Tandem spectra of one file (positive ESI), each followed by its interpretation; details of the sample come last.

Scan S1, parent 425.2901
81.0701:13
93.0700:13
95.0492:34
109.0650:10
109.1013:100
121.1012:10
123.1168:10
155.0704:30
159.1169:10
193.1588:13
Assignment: Composition C24H41O6+; not identified further. Confidence 1.00. Eluted at 9.7 min.
Annotated peaks: 193.1588: C13H21O+; 159.1169: C12H15+; 155.0704: C8H11O3+; 123.1168: C9H15+; 121.1012: C9H13+; 109.1013: C8H13+; 109.0650: C7H9O+; 95.0492: C6H7O+; 93.0700: C7H9+; 81.0701: C6H9+

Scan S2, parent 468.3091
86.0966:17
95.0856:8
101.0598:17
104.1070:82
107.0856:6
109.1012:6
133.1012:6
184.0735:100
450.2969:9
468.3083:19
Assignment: Level 3: LPC 14:0 | C22H46NO7P | [M+H]+. Eluted at 9.8 min.
Annotated peaks: 468.3083: C22H47NO7P+ precursor; 450.2969: C22H45NO6P+ loss of H2O; 184.0735: C5H15NO4P+; 133.1012: C10H13+; 109.1012: C8H13+; 107.0856: C8H11+; 104.1070: C5H14NO+; 101.0598: C5H9O2+; 95.0856: C7H11+; 86.0966: C5H12N+

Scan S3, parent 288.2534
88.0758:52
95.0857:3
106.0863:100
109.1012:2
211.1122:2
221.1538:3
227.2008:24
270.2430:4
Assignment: C16H33NO3, seen as [M+H]+. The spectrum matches Lauryl diethanolamide, CCCCCCCCCCCC(=O)N(CCO)CCO (MSI level 2). Chain isomers are possible. Eluted at 9.8 min.
Annotated peaks: 270.2430: C16H32NO2+ loss of H2O; 227.2008: C14H27O2+ loss of C2H7NO; 109.1012: C8H13+; 106.0863: C4H12NO2+; 95.0857: C7H11+; 88.0758: C4H10NO+

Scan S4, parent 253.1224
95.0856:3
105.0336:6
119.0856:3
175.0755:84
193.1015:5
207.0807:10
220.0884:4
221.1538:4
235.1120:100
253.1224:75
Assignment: C17H17O2+; most likely C17H16O2 as [M+H]+. No structure assigned. Confidence 0.98. Eluted at 9.9 min.
Annotated peaks: 253.1224: C17H17O2+ precursor; 235.1120: C17H15O+ loss of H2O; 207.0807: C15H11O+ loss of C2H6O; 193.1015: C15H13+ loss of C2H4O2; 175.0755: C11H11O2+ loss of C6H6; 105.0336: C7H5O+

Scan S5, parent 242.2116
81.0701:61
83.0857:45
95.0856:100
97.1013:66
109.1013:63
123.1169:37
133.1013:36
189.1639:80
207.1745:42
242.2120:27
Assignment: Composition C14H28NO2+; not identified further. Confidence 1.00. Eluted at 9.9 min.
Annotated peaks: 242.2120: C14H28NO2+ precursor; 207.1745: C14H23O+ loss of H2O + NH3; 189.1639: C14H21+ loss of 2 H2O + NH3; 133.1013: C10H13+; 123.1169: C9H15+; 109.1013: C8H13+; 97.1013: C7H13+; 95.0856: C7H11+; 83.0857: C6H11+; 81.0701: C6H9+

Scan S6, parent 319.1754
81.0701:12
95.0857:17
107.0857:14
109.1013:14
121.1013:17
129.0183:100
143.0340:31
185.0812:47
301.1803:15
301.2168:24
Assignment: C15H27O7+; most likely C15H26O7 as [M+H]+. No structure assigned. Confidence 0.91. Eluted at 9.9 min.
Annotated peaks: 185.0812: C9H13O4+; 143.0340: C6H7O4+; 129.0183: C5H5O4+; 121.1013: C9H13+; 109.1013: C8H13+; 107.0857: C8H11+; 95.0857: C7H11+; 81.0701: C6H9+

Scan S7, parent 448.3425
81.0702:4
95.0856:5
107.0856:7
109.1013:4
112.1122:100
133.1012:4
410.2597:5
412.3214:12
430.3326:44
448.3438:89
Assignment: Composition C27H46NO4+; not identified further. Confidence 1.00. Eluted at 9.9 min.
Annotated peaks: 448.3438: C27H46NO4+ precursor; 430.3326: C27H44NO3+ loss of H2O; 412.3214: C27H42NO2+ loss of 2 H2O; 112.1122: C7H14N+; 107.0856: C8H11+; 95.0856: C7H11+; 81.0702: C6H9+

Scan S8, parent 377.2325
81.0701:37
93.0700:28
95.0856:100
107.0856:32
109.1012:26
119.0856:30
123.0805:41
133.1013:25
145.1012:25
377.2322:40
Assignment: Composition C22H33O5+; not identified further. Confidence 1.00. Eluted at 9.9 min.
Annotated peaks: 377.2322: C22H33O5+ precursor; 145.1012: C11H13+; 133.1013: C10H13+; 123.0805: C8H11O+; 119.0856: C9H11+; 109.1012: C8H13+; 107.0856: C8H11+; 95.0856: C7H11+; 93.0700: C7H9+; 81.0701: C6H9+

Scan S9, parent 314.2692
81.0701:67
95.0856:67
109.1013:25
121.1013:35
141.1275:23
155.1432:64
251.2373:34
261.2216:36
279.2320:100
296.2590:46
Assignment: Composition C18H36NO3+; not identified further. Confidence 1.00. Eluted at 9.9 min.
Annotated peaks: 296.2590: C18H34NO2+ loss of H2O; 279.2320: C18H31O2+ loss of H2O + NH3; 261.2216: C18H29O+ loss of 2 H2O + NH3; 251.2373: C17H31O+ loss of CH5NO2; 155.1432: C10H19O+; 141.1275: C9H17O+; 121.1013: C9H13+; 109.1013: C8H13+; 95.0856: C7H11+; 81.0701: C6H9+

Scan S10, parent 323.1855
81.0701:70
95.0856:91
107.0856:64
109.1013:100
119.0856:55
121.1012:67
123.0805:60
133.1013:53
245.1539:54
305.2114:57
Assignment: Composition C18H27O5+; not identified further. Confidence 0.94. Eluted at 9.9 min.
Annotated peaks: 245.1539: C16H21O2+ loss of C2H6O3; 133.1013: C10H13+; 123.0805: C8H11O+; 121.1012: C9H13+; 119.0856: C9H11+; 109.1013: C8H13+; 107.0856: C8H11+; 95.0856: C7H11+; 81.0701: C6H9+

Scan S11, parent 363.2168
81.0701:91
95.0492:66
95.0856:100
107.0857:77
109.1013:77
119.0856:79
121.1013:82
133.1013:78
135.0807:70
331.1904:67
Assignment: Composition C21H31O5+; not identified further. Confidence 1.00. Eluted at 10.0 min.
Annotated peaks: 331.1904: C20H27O4+ loss of CH4O; 135.0807: C9H11O+; 133.1013: C10H13+; 121.1013: C9H13+; 119.0856: C9H11+; 109.1013: C8H13+; 107.0857: C8H11+; 95.0856: C7H11+; 95.0492: C6H7O+; 81.0701: C6H9+

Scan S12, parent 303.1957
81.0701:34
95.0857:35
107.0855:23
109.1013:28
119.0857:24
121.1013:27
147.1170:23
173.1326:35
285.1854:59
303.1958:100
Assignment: Composition C19H27O3+; not identified further. Confidence 0.99. Eluted at 10.0 min.
Annotated peaks: 303.1958: C19H27O3+ precursor; 285.1854: C19H25O2+ loss of H2O; 173.1326: C13H17+; 147.1170: C11H15+; 121.1013: C9H13+; 119.0857: C9H11+; 109.1013: C8H13+; 107.0855: C8H11+; 95.0857: C7H11+; 81.0701: C6H9+

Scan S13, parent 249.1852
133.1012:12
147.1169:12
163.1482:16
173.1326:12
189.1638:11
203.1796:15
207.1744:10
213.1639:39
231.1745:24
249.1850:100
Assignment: C16H25O2+; most likely C16H24O2 as [M+H]+. No structure assigned. Confidence 0.77. Eluted at 10.0 min.
Annotated peaks: 249.1850: C16H25O2+ precursor; 231.1745: C16H23O+ loss of H2O; 213.1639: C16H21+ loss of 2 H2O; 207.1744: C14H23O+ loss of C2H2O; 203.1796: C15H23+ loss of CH2O2; 189.1638: C14H21+ loss of C2H4O2; 173.1326: C13H17+ loss of C3H8O2; 163.1482: C12H19+ loss of C4H6O2; 147.1169: C11H15+; 133.1012: C10H13+

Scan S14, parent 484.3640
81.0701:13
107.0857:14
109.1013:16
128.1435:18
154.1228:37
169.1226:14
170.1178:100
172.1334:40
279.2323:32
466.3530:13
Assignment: C27H50NO6+; most likely C27H49NO6 as [M+H]+. No structure assigned. Confidence 0.87. Eluted at 10.0 min.
Annotated peaks: 466.3530: C27H48NO5+ loss of H2O; 279.2323: C18H31O2+; 172.1334: C9H18NO2+; 170.1178: C9H16NO2+; 169.1226: C10H17O2+; 154.1228: C9H16NO+; 128.1435: C8H18N+; 109.1013: C8H13+; 107.0857: C8H11+; 81.0701: C6H9+

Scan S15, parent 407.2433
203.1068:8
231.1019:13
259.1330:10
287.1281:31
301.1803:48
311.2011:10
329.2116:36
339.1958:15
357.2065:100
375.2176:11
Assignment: C23H35O6+; most likely C23H34O6 as [M+H]+. No structure assigned. Confidence 0.90. Eluted at 10.0 min.
Annotated peaks: 375.2176: C22H31O5+ loss of CH4O; 357.2065: C22H29O4+ loss of CH6O2; 339.1958: C22H27O3+ loss of CH8O3; 329.2116: C21H29O3+ loss of C2H6O3; 311.2011: C21H27O2+ loss of C2H8O4; 301.1803: C19H25O3+; 259.1330: C16H19O3+; 231.1019: C14H15O3+; 203.1068: C13H15O2+

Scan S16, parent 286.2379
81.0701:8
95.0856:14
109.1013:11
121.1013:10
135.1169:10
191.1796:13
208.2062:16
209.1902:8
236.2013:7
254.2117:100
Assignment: Composition C16H32NO3+; not identified further. Confidence 1.00. Eluted at 10.0 min.
Annotated peaks: 254.2117: C15H28NO2+ loss of CH4O; 236.2013: C15H26NO+ loss of CH6O2; 209.1902: C14H25O+ loss of C2H7NO2; 208.2062: C14H26N+ loss of C2H6O3; 191.1796: C14H23+ loss of C2H9NO3; 135.1169: C10H15+; 121.1013: C9H13+; 109.1013: C8H13+; 95.0856: C7H11+; 81.0701: C6H9+

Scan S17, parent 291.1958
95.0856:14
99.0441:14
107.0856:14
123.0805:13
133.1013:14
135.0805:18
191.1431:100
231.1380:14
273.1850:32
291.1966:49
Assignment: Composition C18H27O3+; not identified further. Confidence 1.00. Eluted at 10.0 min.
Annotated peaks: 291.1966: C18H27O3+ precursor; 273.1850: C18H25O2+ loss of H2O; 231.1380: C15H19O2+ loss of C3H8O; 191.1431: C13H19O+; 135.0805: C9H11O+; 133.1013: C10H13+; 123.0805: C8H11O+; 107.0856: C8H11+; 99.0441: C5H7O2+; 95.0856: C7H11+

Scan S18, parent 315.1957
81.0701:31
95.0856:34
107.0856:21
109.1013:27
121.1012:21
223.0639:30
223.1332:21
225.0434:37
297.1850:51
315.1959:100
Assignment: Composition C20H27O3+; not identified further. Confidence 0.98. Eluted at 10.1 min.
Annotated peaks: 315.1959: C20H27O3+ precursor; 297.1850: C20H25O2+ loss of H2O; 223.1332: C13H19O3+ loss of C7H8; 121.1012: C9H13+; 109.1013: C8H13+; 107.0856: C8H11+; 95.0856: C7H11+; 81.0701: C6H9+

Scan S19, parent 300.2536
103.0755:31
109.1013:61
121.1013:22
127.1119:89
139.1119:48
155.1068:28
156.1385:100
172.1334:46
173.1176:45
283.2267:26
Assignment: Composition C17H34NO3+; not identified further. Confidence 0.99. Eluted at 10.1 min.
Annotated peaks: 283.2267: C17H31O3+ loss of NH3; 173.1176: C9H17O3+; 172.1334: C9H18NO2+; 156.1385: C9H18NO+; 155.1068: C9H15O2+; 139.1119: C9H15O+; 127.1119: C8H15O+; 121.1013: C9H13+; 109.1013: C8H13+; 103.0755: C5H11O2+

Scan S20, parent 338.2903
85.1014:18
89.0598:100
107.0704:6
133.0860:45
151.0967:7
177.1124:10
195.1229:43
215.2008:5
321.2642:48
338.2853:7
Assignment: C17H40NO5+; most likely C17H36O5 as [M+NH4]+. No structure assigned. Class: Organooxygen compounds. Confidence 1.00. Eluted at 10.1 min.
Annotated peaks: 321.2642: C17H37O5+ loss of NH3; 195.1229: C8H19O5+; 151.0967: C6H15O4+; 107.0704: C4H11O3+; 85.1014: C6H13+
Structure candidates for C17H36O5 [M+NH4]+, most likely first: 2-[2-[2-(2-nonoxyethoxy)ethoxy]ethoxy]ethanol, CCCCCCCCCOCCOCCOCCOCCO 34%; 2-[2-[2-[2-(7-methyloctoxy)ethoxy]ethoxy]ethoxy]ethanol, CC(C)CCCCCCOCCOCCOCCOCCO 6%; something else 60%

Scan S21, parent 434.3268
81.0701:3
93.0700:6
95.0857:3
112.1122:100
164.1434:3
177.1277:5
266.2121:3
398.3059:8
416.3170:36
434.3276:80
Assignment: Composition C26H44NO4+; not identified further. Confidence 1.00. Eluted at 10.1 min.
Annotated peaks: 434.3276: C26H44NO4+ precursor; 416.3170: C26H42NO3+ loss of H2O; 398.3059: C26H40NO2+ loss of 2 H2O; 177.1277: C12H17O+; 112.1122: C7H14N+; 93.0700: C7H9+

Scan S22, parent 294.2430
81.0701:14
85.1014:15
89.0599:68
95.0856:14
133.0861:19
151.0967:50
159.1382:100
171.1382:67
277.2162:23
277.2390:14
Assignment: Composition C18H32NO2+; not identified further. Confidence 0.99. Eluted at 10.1 min.
Annotated peaks: 277.2162: C18H29O2+ loss of NH3; 171.1382: C10H19O2+; 159.1382: C9H19O2+; 95.0856: C7H11+; 85.1014: C6H13+; 81.0701: C6H9+

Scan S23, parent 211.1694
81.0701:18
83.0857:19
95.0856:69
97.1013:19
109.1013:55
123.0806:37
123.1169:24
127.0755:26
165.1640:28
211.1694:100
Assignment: C13H23O2+; most likely C13H22O2 as [M+H]+. No structure assigned. Confidence 0.99. Eluted at 10.2 min.
Annotated peaks: 211.1694: C13H23O2+ precursor; 165.1640: C12H21+ loss of CH2O2; 127.0755: C7H11O2+ loss of C6H12; 123.1169: C9H15+ loss of C4H8O2; 123.0806: C8H11O+ loss of C5H12O; 109.1013: C8H13+; 97.1013: C7H13+; 95.0856: C7H11+; 83.0857: C6H11+; 81.0701: C6H9+

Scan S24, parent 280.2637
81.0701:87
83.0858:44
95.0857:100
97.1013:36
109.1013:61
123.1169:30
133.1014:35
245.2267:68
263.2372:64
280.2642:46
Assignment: Composition C18H34NO+; not identified further. Confidence 0.99. Eluted at 10.2 min.
Annotated peaks: 280.2642: C18H34NO+ precursor; 263.2372: C18H31O+ loss of NH3; 245.2267: C18H29+ loss of H2O + NH3; 133.1014: C10H13+; 123.1169: C9H15+; 109.1013: C8H13+; 97.1013: C7H13+; 95.0857: C7H11+; 83.0858: C6H11+; 81.0701: C6H9+

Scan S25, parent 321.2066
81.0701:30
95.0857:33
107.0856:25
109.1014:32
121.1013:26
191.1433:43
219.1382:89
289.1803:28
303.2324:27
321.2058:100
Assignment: Composition C19H29O4+; not identified further. Confidence 1.00. Eluted at 10.2 min.
Annotated peaks: 321.2058: C19H29O4+ precursor; 289.1803: C18H25O3+ loss of CH4O; 219.1382: C14H19O2+; 191.1433: C13H19O+; 121.1013: C9H13+; 109.1014: C8H13+; 107.0856: C8H11+; 95.0857: C7H11+; 81.0701: C6H9+

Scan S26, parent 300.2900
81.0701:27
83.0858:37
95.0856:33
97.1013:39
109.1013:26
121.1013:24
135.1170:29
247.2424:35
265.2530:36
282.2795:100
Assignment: Composition C18H38NO2+; not identified further. Confidence 1.00. Eluted at 10.3 min.
Annotated peaks: 282.2795: C18H36NO+ loss of H2O; 265.2530: C18H33O+ loss of H2O + NH3; 247.2424: C18H31+ loss of 2 H2O + NH3; 135.1170: C10H15+; 121.1013: C9H13+; 109.1013: C8H13+; 97.1013: C7H13+; 95.0856: C7H11+; 83.0858: C6H11+; 81.0701: C6H9+

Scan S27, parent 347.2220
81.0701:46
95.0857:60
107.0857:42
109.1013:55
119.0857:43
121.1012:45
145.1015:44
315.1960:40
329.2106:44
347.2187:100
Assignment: Unknown. Eluted at 10.3 min.

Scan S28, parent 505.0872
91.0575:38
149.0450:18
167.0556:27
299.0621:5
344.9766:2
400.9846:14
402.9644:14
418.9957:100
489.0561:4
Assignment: Unknown. Eluted at 10.3 min.

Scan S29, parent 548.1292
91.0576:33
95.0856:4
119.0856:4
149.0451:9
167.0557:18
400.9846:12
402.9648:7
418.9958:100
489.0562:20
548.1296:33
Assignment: Not annotated. Eluted at 10.3 min.

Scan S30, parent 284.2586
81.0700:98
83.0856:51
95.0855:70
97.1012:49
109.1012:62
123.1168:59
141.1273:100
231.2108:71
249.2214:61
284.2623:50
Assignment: Composition C17H34NO2+; not identified further. Confidence 1.00. Eluted at 10.3 min.
Annotated peaks: 249.2214: C17H29O+ loss of H2O + NH3; 231.2108: C17H27+ loss of 2 H2O + NH3; 141.1273: C9H17O+; 123.1168: C9H15+; 109.1012: C8H13+; 97.1012: C7H13+; 95.0855: C7H11+; 83.0856: C6H11+; 81.0700: C6H9+

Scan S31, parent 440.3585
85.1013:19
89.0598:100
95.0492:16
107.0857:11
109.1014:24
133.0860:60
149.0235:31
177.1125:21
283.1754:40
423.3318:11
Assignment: C22H50NO7+; most likely C22H46O7 as [M+NH4]+. No structure assigned. Confidence 0.95. Eluted at 10.4 min.
Annotated peaks: 423.3318: C22H47O7+ loss of NH3; 283.1754: C12H27O7+; 177.1125: C8H17O4+; 133.0860: C6H13O3+; 109.1014: C8H13+; 107.0857: C8H11+; 95.0492: C6H7O+; 89.0598: C4H9O2+; 85.1013: C6H13+
Structure candidates for C22H46O7 [M+NH4]+, most likely first: CCCCCCCCCCOCCOCCOCCOCCOCCOCCO 44%; CC(C)CCCCCCCOCCOCCOCCOCCOCCOCCO 5%; something else 51%

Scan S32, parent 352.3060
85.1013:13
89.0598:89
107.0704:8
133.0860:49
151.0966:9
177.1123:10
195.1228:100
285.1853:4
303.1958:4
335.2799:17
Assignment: C18H42NO5+; most likely C18H38O5 as [M+NH4]+. No structure assigned. Class: Organooxygen compounds. Confidence 0.97. Eluted at 10.4 min.
Annotated peaks: 335.2799: C18H39O5+ loss of NH3; 195.1228: C8H19O5+; 151.0966: C6H15O4+; 107.0704: C4H11O3+; 85.1013: C6H13+
Structure candidates for C18H38O5 [M+NH4]+, most likely first: 2-[2-[2-(2-decoxyethoxy)ethoxy]ethoxy]ethanol, CCCCCCCCCCOCCOCCOCCOCCO 37%; 2-[2-[2-[2-(8-methylnonoxy)ethoxy]ethoxy]ethoxy]ethanol, CC(C)CCCCCCCOCCOCCOCCOCCO 5%; something else 58%

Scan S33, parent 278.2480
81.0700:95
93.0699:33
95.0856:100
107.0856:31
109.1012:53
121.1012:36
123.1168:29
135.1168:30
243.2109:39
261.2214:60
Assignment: Composition C18H32NO+; not identified further. Confidence 0.96. Eluted at 10.4 min.
Annotated peaks: 261.2214: C18H29O+ loss of NH3; 243.2109: C18H27+ loss of H2O + NH3; 135.1168: C10H15+; 123.1168: C9H15+; 121.1012: C9H13+; 109.1012: C8H13+; 107.0856: C8H11+; 95.0856: C7H11+; 93.0699: C7H9+; 81.0700: C6H9+

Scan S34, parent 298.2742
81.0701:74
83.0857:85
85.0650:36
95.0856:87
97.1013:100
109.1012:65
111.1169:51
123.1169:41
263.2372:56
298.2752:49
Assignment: Composition C18H36NO2+; not identified further. Confidence 1.00. Eluted at 10.4 min.
Annotated peaks: 298.2752: C18H36NO2+ precursor; 263.2372: C18H31O+ loss of H2O + NH3; 123.1169: C9H15+; 111.1169: C8H15+; 109.1012: C8H13+; 97.1013: C7H13+; 95.0856: C7H11+; 85.0650: C5H9O+; 83.0857: C6H11+; 81.0701: C6H9+

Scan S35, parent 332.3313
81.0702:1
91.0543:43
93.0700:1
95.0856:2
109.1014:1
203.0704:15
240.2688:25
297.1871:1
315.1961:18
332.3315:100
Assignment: Benzyl-dimethyl-tetradecylammonium, CCCCCCCCCCCCCC[N+](C)(C)Cc1ccccc1 or a close isomer (C23H42N, [M]+). Class: Benzene and substituted derivatives. Confidence 0.91. Eluted at 10.4 min.
Annotated peaks: 332.3315: C23H42N+ precursor; 240.2688: C16H34N+ loss of C7H8; 91.0543: C7H7+
Structure candidates for C23H42N [M]+, most likely first: Benzyl-dimethyl-tetradecylammonium, CCCCCCCCCCCCCC[N+](C)(C)Cc1ccccc1 91%; something else 9%

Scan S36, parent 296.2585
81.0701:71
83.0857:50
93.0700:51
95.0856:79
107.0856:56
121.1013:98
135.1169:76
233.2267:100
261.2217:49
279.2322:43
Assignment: Composition C18H34NO2+; not identified further. Confidence 0.98. Eluted at 10.4 min.
Annotated peaks: 279.2322: C18H31O2+ loss of NH3; 261.2217: C18H29O+ loss of H2O + NH3; 233.2267: C17H29+ loss of CH5NO2; 135.1169: C10H15+; 121.1013: C9H13+; 107.0856: C8H11+; 95.0856: C7H11+; 93.0700: C7H9+; 83.0857: C6H11+; 81.0701: C6H9+

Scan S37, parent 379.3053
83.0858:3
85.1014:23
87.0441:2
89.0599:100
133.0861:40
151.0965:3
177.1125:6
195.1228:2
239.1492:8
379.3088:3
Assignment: Composition C20H43O6+; not identified further. Confidence 1.00. Eluted at 10.5 min.
Annotated peaks: 379.3088: C20H43O6+ precursor; 239.1492: C10H23O6+; 177.1125: C8H17O4+; 133.0861: C6H13O3+; 89.0599: C4H9O2+; 85.1014: C6H13+

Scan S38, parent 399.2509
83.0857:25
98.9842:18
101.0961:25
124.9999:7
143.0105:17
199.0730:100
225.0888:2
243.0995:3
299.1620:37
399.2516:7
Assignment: Level 2: Tri(butoxyethyl)phosphate | C18H39O7P | [M+H]+ | CCCCOCCOP(=O)(OCCOCCCC)OCCOCCCC A positional isomer or stereoisomer could give the same spectrum. Eluted at 10.5 min.
Annotated peaks: 399.2516: C18H40O7P+ precursor; 299.1620: C12H28O6P+ (*OP(=O)(OCCOCCCC)OCCOCCCC); 243.0995: C8H20O6P+; 225.0888: C8H18O5P+; 199.0730: C6H16O5P+; 143.0105: C2H8O5P+; 124.9999: C2H6O4P+; 101.0961: C6H13O+ (*CCOCCCC); 98.9842: H4O4P+; 83.0857: C6H11+

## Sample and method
Source given for the study: environmental samples
Acquired on: Q Exactive
Study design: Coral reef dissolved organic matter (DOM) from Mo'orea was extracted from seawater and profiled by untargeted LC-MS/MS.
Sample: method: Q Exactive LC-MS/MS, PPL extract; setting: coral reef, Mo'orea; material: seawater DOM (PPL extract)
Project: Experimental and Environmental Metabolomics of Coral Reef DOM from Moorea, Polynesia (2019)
